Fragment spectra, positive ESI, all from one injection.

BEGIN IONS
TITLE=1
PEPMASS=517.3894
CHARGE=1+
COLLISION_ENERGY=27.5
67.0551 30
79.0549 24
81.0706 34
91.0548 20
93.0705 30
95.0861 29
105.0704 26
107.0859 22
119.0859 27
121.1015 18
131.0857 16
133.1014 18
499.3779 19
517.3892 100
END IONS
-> Ion formula C32H53O5+; adduct and structure open. Confidence 0.98.

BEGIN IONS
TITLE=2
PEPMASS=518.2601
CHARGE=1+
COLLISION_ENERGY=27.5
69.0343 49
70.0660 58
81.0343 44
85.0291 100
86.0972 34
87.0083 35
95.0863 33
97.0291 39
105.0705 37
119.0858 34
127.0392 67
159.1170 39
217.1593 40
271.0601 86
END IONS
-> Ion formula C24H40NO11+; adduct and structure open. Confidence 1.00.

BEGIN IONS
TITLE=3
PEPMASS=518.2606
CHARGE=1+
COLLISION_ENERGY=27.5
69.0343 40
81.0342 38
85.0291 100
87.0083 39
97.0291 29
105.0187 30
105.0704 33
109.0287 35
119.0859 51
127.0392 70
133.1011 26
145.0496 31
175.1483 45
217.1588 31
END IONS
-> Ion C24H40NO11+, likely [M+NH4]+ of C24H36O11; structure open. Confidence 1.00.

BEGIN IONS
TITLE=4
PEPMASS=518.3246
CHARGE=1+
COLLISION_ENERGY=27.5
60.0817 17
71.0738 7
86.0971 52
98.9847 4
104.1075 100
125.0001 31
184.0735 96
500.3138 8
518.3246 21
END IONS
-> lysophosphatidylcholine; LPC 18:3; C26H48NO7P; [M+H]+.

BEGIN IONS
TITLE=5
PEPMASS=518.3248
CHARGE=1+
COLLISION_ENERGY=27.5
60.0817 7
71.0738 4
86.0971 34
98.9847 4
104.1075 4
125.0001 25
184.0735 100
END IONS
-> LPC 18:3, C26H48NO7P, [M+H]+; lysophosphatidylcholine by its class-specific fragments. Double-bond position and branching are not determined.

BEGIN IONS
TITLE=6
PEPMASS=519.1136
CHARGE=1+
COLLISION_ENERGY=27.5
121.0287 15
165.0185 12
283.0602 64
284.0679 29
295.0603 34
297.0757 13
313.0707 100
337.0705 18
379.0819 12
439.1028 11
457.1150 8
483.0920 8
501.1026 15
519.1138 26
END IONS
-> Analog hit: Eriodictyol-7-O-glucoside | O=C1CC(c2ccc(O)c(O)c2)Oc2cc(OC3OC(CO)C(O)C(O)C3O)cc(O)c21 | [M+H-H2O]+ | delta +86.0004 | +C3H2O3. (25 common, 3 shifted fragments) Ion formula C24H23O13+. Treat the relationship as a lead only.

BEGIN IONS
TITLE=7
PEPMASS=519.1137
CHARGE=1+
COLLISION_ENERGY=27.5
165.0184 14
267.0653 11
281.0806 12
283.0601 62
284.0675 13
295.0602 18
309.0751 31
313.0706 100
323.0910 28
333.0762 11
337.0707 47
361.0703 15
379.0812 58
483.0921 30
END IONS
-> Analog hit: Eriodictyol-7-O-glucoside | O=C1CC(c2ccc(O)c(O)c2)Oc2cc(OC3OC(CO)C(O)C(O)C3O)cc(O)c21 | [M+H-H2O]+ | delta +86.0004 | +C3H2O3. (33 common, 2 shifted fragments) Ion formula C24H23O13+. The formula is firmer than the structure.

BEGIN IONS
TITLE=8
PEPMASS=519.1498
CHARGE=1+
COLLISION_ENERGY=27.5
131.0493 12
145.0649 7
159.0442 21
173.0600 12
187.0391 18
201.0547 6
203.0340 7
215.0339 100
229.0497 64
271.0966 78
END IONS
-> Ion formula C25H27O12+; adduct and structure open. Confidence 0.97.

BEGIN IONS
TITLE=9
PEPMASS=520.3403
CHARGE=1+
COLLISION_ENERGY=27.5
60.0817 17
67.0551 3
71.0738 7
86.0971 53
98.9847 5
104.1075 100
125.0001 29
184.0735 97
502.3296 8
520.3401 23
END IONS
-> lysophosphatidylcholine; LPC 18:2; C26H50NO7P; [M+H]+.

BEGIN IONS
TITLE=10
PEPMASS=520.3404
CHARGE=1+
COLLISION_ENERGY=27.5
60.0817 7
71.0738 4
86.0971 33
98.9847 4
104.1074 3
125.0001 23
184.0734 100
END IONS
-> Fragments are those of a lysophosphatidylcholine. Mass fits LPC 18:2, C26H50NO7P, as [M+H]+. Double-bond position and branching are not determined.

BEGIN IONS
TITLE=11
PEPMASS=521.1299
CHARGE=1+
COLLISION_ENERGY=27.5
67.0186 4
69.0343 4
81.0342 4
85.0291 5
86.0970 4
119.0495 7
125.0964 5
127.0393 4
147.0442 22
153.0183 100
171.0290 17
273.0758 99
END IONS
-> Ion formula C24H25O13+; adduct and structure open. Confidence 1.00.

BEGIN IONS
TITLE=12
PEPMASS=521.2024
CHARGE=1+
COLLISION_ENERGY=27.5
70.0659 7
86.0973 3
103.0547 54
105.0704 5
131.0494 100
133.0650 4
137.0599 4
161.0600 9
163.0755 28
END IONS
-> Ion formula C26H33O11+; adduct and structure open. Confidence 1.00.

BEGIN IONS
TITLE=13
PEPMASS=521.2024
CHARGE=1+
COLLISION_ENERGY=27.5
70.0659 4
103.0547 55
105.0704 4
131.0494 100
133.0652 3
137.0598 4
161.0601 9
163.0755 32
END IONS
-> Ion formula C26H33O11+; adduct and structure open. Confidence 1.00.

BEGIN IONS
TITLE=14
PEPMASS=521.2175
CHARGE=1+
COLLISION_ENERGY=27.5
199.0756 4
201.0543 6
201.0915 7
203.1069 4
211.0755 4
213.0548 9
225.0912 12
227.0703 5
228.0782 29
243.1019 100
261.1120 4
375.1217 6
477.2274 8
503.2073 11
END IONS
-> Ion formula probably C30H33O8+. Confidence 0.88.

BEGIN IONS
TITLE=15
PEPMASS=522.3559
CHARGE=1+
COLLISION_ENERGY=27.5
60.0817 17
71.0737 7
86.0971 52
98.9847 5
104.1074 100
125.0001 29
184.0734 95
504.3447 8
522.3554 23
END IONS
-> Level 3: LPC 18:1 | C26H52NO7P | [M+H]+. The chain is known only by its carbons and double bonds.

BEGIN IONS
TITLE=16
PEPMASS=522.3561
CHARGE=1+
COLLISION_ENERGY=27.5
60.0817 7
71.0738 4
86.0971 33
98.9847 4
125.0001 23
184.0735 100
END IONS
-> Level 3: LPC 18:1 | C26H52NO7P | [M+H]+. The chain is known only by its carbons and double bonds.

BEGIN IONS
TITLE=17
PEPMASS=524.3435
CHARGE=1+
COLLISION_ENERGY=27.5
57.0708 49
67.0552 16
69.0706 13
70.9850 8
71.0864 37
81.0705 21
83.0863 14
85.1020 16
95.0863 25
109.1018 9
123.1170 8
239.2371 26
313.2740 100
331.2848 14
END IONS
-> Ion C25H50NO10+, likely [M+NH4]+ of C25H46O10; structure open. Class: Fatty Acyls. Confidence 0.99.
Candidates for C25H46O10 [M+NH4]+, with the chance of each: CCCCCCCCCCCCCCCC(=O)OCC(O)COC1OC(C(=O)O)C(O)C(O)C1O (in silico) (16%) | CCCCCCCCCCCCCCCC(=O)OCC(CO)OC1OC(C(=O)O)C(O)C(O)C1O (in silico) (5%) | something else (79%)

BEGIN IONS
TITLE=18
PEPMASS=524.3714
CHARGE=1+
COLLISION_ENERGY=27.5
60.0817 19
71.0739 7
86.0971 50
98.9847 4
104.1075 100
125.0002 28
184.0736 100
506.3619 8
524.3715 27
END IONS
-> Level 3: LPC 18:0 | C26H54NO7P | [M+H]+. Branching and the place of the chain on the backbone are not determined.

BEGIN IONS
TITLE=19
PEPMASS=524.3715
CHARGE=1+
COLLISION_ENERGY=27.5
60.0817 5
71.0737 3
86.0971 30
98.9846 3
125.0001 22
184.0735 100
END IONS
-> lysophosphatidylcholine; LPC 18:0; C26H54NO7P; [M+H]+. Branching and the place of the chain on the backbone are not determined.

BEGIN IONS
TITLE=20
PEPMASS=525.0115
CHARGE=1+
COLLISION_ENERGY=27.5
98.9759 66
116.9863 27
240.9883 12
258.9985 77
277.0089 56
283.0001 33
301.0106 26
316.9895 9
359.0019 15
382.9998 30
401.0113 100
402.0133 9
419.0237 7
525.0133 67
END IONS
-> Level 4: C14H8ClF3N8O9 | [M+H]+.

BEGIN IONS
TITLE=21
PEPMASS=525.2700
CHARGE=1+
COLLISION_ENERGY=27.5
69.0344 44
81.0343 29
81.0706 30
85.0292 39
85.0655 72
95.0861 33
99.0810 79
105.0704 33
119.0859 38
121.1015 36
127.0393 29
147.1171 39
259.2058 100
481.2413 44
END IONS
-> Ion formula C27H41O10+; adduct and structure open. Confidence 0.96.

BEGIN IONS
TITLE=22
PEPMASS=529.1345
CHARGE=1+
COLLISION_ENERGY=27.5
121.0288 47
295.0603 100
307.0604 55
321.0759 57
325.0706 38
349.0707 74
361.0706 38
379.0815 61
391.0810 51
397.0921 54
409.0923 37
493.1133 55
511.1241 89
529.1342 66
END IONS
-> Precursor ion composition C26H25O12+; no structure assigned.

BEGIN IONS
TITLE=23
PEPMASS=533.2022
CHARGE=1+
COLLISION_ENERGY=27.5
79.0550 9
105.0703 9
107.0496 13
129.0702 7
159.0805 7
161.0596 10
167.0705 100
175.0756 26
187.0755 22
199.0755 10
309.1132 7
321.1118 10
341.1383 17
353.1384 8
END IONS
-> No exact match. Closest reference: Dehydrodiconiferyl alcohol 4-O-beta-D-glucopyranoside, COc1cc(C2Oc3c(OC)cc(C=CCO)cc3C2CO)ccc1OC1OC(CO)C(O)C(O)C1O ([M+H-H2O]+ 503.1912), shifted by +30.0106 (+CH2O). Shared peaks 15, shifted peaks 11. That gives C27H33O11+. The formula is firmer than the structure.

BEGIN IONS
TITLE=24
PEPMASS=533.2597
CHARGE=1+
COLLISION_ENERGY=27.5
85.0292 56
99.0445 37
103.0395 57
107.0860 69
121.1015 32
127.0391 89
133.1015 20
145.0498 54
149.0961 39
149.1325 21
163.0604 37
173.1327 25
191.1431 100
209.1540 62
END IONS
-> Ion C25H41O12+, likely [M+H]+ of C25H40O12; structure open. Confidence 0.96.

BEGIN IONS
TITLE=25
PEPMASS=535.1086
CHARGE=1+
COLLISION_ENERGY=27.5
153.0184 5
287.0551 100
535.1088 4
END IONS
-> Ion formula C24H23O14+; adduct and structure open. Confidence 1.00.

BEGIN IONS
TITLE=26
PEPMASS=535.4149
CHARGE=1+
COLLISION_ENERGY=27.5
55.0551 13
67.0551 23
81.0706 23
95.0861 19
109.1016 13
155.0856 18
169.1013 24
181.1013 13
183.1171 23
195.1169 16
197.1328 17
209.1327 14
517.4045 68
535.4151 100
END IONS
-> Ion formula C36H55O3+; adduct and structure open. Confidence 0.99.

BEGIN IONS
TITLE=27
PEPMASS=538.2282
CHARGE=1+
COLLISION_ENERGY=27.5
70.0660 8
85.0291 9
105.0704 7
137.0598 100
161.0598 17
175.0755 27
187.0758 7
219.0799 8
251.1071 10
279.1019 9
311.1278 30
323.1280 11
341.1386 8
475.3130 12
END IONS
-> Ion formula C26H36NO11+; adduct and structure open. Class: 2-arylbenzofuran flavonoids. Confidence 1.00.

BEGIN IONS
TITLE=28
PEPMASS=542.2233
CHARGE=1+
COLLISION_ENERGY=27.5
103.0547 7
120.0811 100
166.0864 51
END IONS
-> Ion formula probably C25H36NO12+. Confidence 0.63.

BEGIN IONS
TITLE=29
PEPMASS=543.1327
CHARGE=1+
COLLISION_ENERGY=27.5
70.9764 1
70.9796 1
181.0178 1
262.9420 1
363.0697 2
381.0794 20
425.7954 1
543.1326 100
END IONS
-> Ion C21H28NaO15+, likely [M+Na]+ of C21H28O15; structure open. Confidence 0.95.

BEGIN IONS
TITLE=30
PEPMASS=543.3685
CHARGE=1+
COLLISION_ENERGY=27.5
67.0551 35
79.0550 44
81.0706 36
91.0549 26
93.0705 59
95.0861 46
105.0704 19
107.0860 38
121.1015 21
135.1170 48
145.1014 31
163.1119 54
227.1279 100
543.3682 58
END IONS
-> Ion formula C33H51O6+; adduct and structure open. Confidence 0.94.

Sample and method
Source given for the study: Ficus carica
Mass spectrometer: Q Exactive
Project: Reference metabolome of Ficus carica, several tissues, redundant spectra removed
